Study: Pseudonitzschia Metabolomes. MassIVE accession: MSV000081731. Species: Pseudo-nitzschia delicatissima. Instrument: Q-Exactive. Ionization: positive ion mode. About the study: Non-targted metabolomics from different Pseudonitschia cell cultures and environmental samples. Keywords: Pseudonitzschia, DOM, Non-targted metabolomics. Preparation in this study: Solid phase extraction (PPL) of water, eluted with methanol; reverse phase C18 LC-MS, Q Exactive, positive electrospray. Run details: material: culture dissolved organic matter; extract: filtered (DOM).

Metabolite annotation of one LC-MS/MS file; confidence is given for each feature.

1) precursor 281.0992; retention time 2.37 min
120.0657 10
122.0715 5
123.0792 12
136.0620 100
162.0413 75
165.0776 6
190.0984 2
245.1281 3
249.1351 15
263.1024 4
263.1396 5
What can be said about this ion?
C10H13N6O4+; most likely C10H12N6O4 as [M+H]+. No structure assigned. Confidence 0.99.
Peak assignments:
- 165.0776: C7H9N4O+ (loss of C3H4N2O3)
- 162.0413: C6H4N5O+ (loss of C4H9NO3)
- 136.0620: C5H6N5+ (loss of C5H7NO4)
- 123.0792: C6H9N3+•
- 122.0715: C6H8N3+ (loss of C4H5N3O4)
- 120.0657: C4H10NO3+ (loss of C6H3N5O)
Chance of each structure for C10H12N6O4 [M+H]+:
- 3-hydroxy-2-(7H-purin-6-ylcarbamoylamino)butanoic acid, CC(O)C(NC(=O)Nc1ncnc2nc[nH]c12)C(=O)O (0.47)
- other (0.53)

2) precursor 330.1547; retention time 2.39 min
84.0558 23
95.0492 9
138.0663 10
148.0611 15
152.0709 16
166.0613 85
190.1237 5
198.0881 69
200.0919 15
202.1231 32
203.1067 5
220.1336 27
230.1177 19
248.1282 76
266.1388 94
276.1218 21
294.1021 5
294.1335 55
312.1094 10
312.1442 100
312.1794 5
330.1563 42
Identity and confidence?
C15H24NO7+; most likely C15H23NO7 as [M+H]+. No structure assigned. Confidence 0.96.
Peak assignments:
- 330.1563: precursor
- 312.1442: C15H22NO6+ (loss of H2O)
- 294.1335: C15H20NO5+ (loss of 2 H2O)
- 266.1388: C14H20NO4+ (loss of CH2O2 + H2O)
- 248.1282: C14H18NO3+ (loss of CH6O4)
- 230.1177: C14H16NO2+ (loss of CH8O5)
- 220.1336: C13H18NO2+ (loss of C2H6O5)
- 203.1067: C13H15O2+ (loss of C2H9NO5)
- 202.1231: C13H16NO+ (loss of C2H8O6)
- 198.0881: C10H14O4+•
- 190.1237: C12H16NO+ (loss of C3H8O6)
- 152.0709: C8H10NO2+ (loss of C7H14O5)
- 148.0611: C5H10NO4+ (loss of C10H14O3)
- 95.0492: C6H7O+

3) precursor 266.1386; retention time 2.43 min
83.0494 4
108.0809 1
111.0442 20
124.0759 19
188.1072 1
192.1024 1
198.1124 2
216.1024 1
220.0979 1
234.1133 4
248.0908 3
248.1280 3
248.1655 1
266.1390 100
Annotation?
Composition C14H20NO4+; not identified further. Confidence 0.99.
Peak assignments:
- 266.1390: precursor
- 248.1280: C14H18NO3+ (loss of H2O)
- 234.1133: C13H16NO3+ (loss of CH4O)
- 220.0979: C12H14NO3+ (loss of C2H6O)
- 198.1124: C10H16NO3+ (loss of C4H4O)
- 188.1072: C12H14NO+ (loss of C2H6O3)
- 124.0759: C7H10NO+ (loss of C7H10O3)
- 111.0442: C6H7O2+ (loss of C8H13NO2)
- 83.0494: C5H7O+ (loss of C9H13NO3)
